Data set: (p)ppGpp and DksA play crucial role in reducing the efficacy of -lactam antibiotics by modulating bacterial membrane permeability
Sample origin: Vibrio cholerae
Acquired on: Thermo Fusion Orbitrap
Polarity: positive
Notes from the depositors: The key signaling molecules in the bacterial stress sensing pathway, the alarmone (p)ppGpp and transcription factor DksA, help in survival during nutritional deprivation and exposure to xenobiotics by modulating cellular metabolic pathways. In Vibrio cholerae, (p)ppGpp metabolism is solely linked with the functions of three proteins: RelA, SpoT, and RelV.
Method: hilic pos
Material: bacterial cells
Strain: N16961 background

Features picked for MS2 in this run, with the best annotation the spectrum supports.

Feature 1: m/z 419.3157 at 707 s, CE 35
[149.024,1.00] <C8H5O3+>
[71.086,0.56] <C5H11+>
[85.102,0.39] <C6H13+>
[57.070,0.35] <C4H9+>
[112.896,0.18]
[346.066,0.11]
[167.034,0.09] <C8H7O4+>
[289.188,0.08]
[66.095,0.07]
Level 4: C26H43O4+.

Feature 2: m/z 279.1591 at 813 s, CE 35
[149.024,1.00] <C8H5O3+>
[59.050,0.25] <C3H7O+>
[57.070,0.21] <C4H9+>
[103.076,0.19] <C5H11O2+>
[219.058,0.09]
[71.086,0.08] <C5H11+>
[85.101,0.07] <C6H13+>
[60.053,0.05]
[121.086,0.05] <C5H13O3+>
[104.079,0.04]
C16H23O4+; most likely C16H22O4 as [M+H]+. No structure assigned. Class: Benzene and substituted derivatives. (p = 0.99).
Ranked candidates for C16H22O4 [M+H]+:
- 30% Dibutyl phthalate, CCCCOC(=O)c1ccccc1C(=O)OCCCC
- 7% MEHP, CCCCC(CC)COC(=O)c1ccccc1C(=O)O
- 6% Diisobutyl phthalate, CC(C)COC(=O)c1ccccc1C(=O)OCC(C)C
- 4% Octyl hydrogen phthalate, CCCCCCCCOC(=O)c1ccccc1C(=O)O
- 53% not listed

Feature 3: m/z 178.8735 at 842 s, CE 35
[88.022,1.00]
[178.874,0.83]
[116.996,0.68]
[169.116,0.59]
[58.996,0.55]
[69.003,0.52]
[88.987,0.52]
Unassigned.

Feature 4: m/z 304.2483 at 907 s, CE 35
[111.117,1.00] <C8H15+>
[69.070,0.78] <C5H9+>
[199.170,0.12] <C12H23O2+>
[55.054,0.07] <C4H7+>
[112.896,0.06]
[114.893,0.06]
[195.204,0.04]
[63.945,0.04]
[114.839,0.04]
[50.910,0.04]
[M+NH4]+ of C16H30O4: 2,2,4-Trimethyl-1,3-pentadienol diisobutyrate, CC(C)C(=O)OCC(C)(C)C(OC(=O)C(C)C)C(C)C. Class: Carboxylic acids and derivatives. (p = 0.90).
Ranked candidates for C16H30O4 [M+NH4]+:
- 90% 2,2,4-Trimethyl-1,3-pentadienol diisobutyrate, CC(C)C(=O)OCC(C)(C)C(OC(=O)C(C)C)C(C)C
- 10% not listed

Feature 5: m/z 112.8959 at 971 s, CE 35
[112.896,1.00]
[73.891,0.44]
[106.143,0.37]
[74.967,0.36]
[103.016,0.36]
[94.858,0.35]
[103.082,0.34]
Unknown.

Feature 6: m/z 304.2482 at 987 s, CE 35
[111.117,1.00] <C8H15+>
[69.070,0.76] <C5H9+>
[199.170,0.14] <C12H23O2+>
[55.054,0.07] <C4H7+>
[112.896,0.05]
[89.060,0.03]
[207.779,0.03]
[263.170,0.03]
[179.027,0.03]
[61.075,0.02]
[M+NH4]+ of C16H30O4: 2,2,4-Trimethyl-1,3-pentadienol diisobutyrate, CC(C)C(=O)OCC(C)(C)C(OC(=O)C(C)C)C(C)C. Class: Carboxylic acids and derivatives. (p = 0.91).
Ranked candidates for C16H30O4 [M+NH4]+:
- 91% 2,2,4-Trimethyl-1,3-pentadienol diisobutyrate, CC(C)C(=O)OCC(C)(C)C(OC(=O)C(C)C)C(C)C
- 9% not listed

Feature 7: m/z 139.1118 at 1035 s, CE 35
[69.034,1.00] <C4H5O+>
[139.112,0.82] <C9H15O+ precursor>
[94.930,0.10]
[83.049,0.10] <C5H7O+>
[79.054,0.09] <C6H7+>
[93.070,0.08] <C7H9+>
[121.102,0.08] <C9H13+>
[97.065,0.07] <C6H9O+>
[121.040,0.07]
[77.039,0.07] <C6H5+>
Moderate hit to Isophorone, CC1=CC(=O)CC(C)(C)C1; C9H14O as [M+H]+. The formula is firmer than the structure. Belongs to Organooxygen compounds.

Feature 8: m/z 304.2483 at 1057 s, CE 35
[111.117,1.00] <C8H15+>
[69.070,0.83] <C5H9+>
[199.170,0.14] <C12H23O2+>
[112.896,0.06]
[55.054,0.05] <C4H7+>
[83.086,0.04]
[275.819,0.04]
[89.060,0.03]
[232.794,0.03]
[269.202,0.03]
Ion formula C16H34NO4+; adduct and structure open. Class: Carboxylic acids and derivatives. (p = 1.00)

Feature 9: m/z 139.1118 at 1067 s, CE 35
[69.034,1.00] <C4H5O+>
[139.112,0.77] <C9H15O+ precursor>
[97.065,0.18] <C6H9O+>
[79.055,0.09] <C6H7+>
[55.054,0.08] <C4H7+>
[57.070,0.08]
[121.040,0.08]
[83.049,0.07] <C5H7O+>
[93.070,0.07] <C7H9+>
[93.045,0.06]
Tentative: Isophorone (C9H14O, [M+H]+), CC1=CC(=O)CC(C)(C)C1, or a close isomer. Class: Organic oxygen compounds > Organooxygen compounds.

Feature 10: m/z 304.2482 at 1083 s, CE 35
[111.117,1.00] <C8H15+>
[69.070,0.72] <C5H9+>
[199.170,0.13] <C12H23O2+>
[112.896,0.06]
[55.054,0.06] <C4H7+>
[114.894,0.04]
[78.926,0.02]
[83.086,0.02]
[85.981,0.02]
Ion formula C16H34NO4+; adduct and structure open. Class: Carboxylic acids and derivatives. (p = 1.00)

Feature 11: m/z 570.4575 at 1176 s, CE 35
[89.060,1.00] <C4H9O2+>
[371.229,0.82] <C16H35O9+>
[133.086,0.69] <C6H13O3+>
[177.113,0.24] <C8H17O4+>
[176.876,0.14]
[570.458,0.12] <C29H64NO9+ precursor>
[112.896,0.07]
[283.175,0.06]
[87.044,0.06] <C4H7O2+>
[71.086,0.06] <C5H11+>
C29H64NO9+; most likely C29H60O9 as [M+NH4]+. No structure assigned. Class: Organooxygen compounds. (p = 0.93).
Ranked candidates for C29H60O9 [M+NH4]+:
- 26% CCCCCCCCCCCC(C)OCCOCCOCCOCCOCCOCCOCCOCCO
- 14% CCCCCCCCCCCCCOCCOCCOCCOCCOCCOCCOCCOCCO
- 4% CCCCCCCCCCC(CC)OCCOCCOCCOCCOCCOCCOCCOCCO (in silico)
- 3% CCCCCCC(CCCCCC)OCCOCCOCCOCCOCCOCCOCCOCCO (in silico)
- 53% not listed

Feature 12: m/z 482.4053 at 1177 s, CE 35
[89.060,1.00]
[283.176,0.98] <C12H27O7+>
[133.086,0.42]
[177.113,0.19]
[176.876,0.09]
[465.380,0.09] <C25H53O7+>
[112.896,0.06]
[239.149,0.05]
[341.236,0.04]
[57.070,0.04] <C4H9+>
C25H56NO7+; most likely C25H52O7 as [M+NH4]+. No structure assigned. Class: Organooxygen compounds. (p = 0.91).
Ranked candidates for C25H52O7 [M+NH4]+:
- 28% CCCCCCCCCCCCCOCCOCCOCCOCCOCCOCCO
- 6% CCCCCCCCCCCC(C)OCCOCCOCCOCCOCCOCCO (in silico)
- 66% not listed

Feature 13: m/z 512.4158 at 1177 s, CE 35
[89.060,1.00] <C4H9O2+>
[327.202,0.89] <C14H31O8+>
[133.086,0.52] <C6H13O3+>
[176.876,0.31]
[177.113,0.17] <C8H17O4+>
[112.896,0.12]
[495.391,0.11] <C26H55O8+>
[74.935,0.07]
[159.997,0.07]
[304.285,0.07] <C17H38NO3+>
C26H58NO8+; most likely C26H54O8 as [M+NH4]+. No structure assigned. Class: Organooxygen compounds. (p = 0.92).
Ranked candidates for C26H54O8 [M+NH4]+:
- 30% Dodecylheptaglycol, CCCCCCCCCCCCOCCOCCOCCOCCOCCOCCOCCO
- 5% CCCCCCCCCCC(C)OCCOCCOCCOCCOCCOCCOCCO (in silico)
- 65% not listed

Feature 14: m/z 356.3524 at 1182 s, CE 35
[338.343,1.00] <C22H44NO+>
[69.070,0.52] <C5H9+>
[97.101,0.37] <C7H13+>
[303.306,0.36] <C22H39+>
[57.070,0.33] <C4H9+>
[83.086,0.31] <C6H11+>
[114.092,0.30] <C6H12NO+>
[112.896,0.30]
[321.316,0.29] <C22H41O+>
[81.070,0.20] <C6H9+>
C22H46NO2+; most likely C22H45NO2 as [M+H]+. No structure assigned. Class: Fatty Acyls. (p = 0.72).
Ranked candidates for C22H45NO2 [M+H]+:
- 8% NC(=O)CCCCCCCCCCCCCCCCCCCCCO (in silico)
- 4% 2-(1-hydroxybutan-2-yl)-16-methylheptadecanamide, CCC(CO)C(CCCCCCCCCCCCCC(C)C)C(N)=O
- 88% not listed

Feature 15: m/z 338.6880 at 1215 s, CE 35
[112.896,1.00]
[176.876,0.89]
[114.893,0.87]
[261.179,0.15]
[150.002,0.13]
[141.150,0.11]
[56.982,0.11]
No confident match or formula.

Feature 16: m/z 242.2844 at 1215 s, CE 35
[242.285,1.00] <C16H36N+ precursor>
[142.159,0.37] <C9H20N+>
[100.112,0.19] <C6H14N+>
[186.222,0.12] <C12H28N+>
[184.207,0.06] <C12H26N+>
[130.159,0.04] <C8H20N+>
[58.065,0.03]
[57.070,0.02]
[94.930,0.02]
[128.144,0.01] <C8H18N+>
[M]+ of Tetrabutylammonium (C16H36N); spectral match. CCCC[N+](CCCC)(CCCC)CCCC. Compound class: Organonitrogen compounds.

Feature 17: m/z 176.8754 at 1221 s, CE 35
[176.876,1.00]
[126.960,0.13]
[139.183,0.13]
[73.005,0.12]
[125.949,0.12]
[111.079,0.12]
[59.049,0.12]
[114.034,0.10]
Unknown.

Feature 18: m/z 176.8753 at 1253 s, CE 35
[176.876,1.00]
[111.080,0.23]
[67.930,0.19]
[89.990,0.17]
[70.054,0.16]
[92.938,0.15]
No annotation.

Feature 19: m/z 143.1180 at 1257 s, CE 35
[143.118,1.00] <C7H15N2O+ precursor>
[125.108,0.33] <C7H13N2+>
[96.081,0.25] <C6H10N+>
[71.061,0.17] <C3H7N2+>
[58.062,0.13]
[58.060,0.12]
C7H15N2O+; most likely C7H14N2O as [M+H]+. No structure assigned. (p = 0.78).
Ranked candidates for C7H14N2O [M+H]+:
- 10% OC1CNC2CNCC2C1 (in silico)
- 6% 6-methyl-3,8-diazabicyclo[3.2.1]octan-6-ol, CC1(O)CC2CNCC1N2
- 4% OCC1NCC2CNCC21
- 3% [O-][N+]12CCCNC1CCC2 (in silico)
- 77% not listed
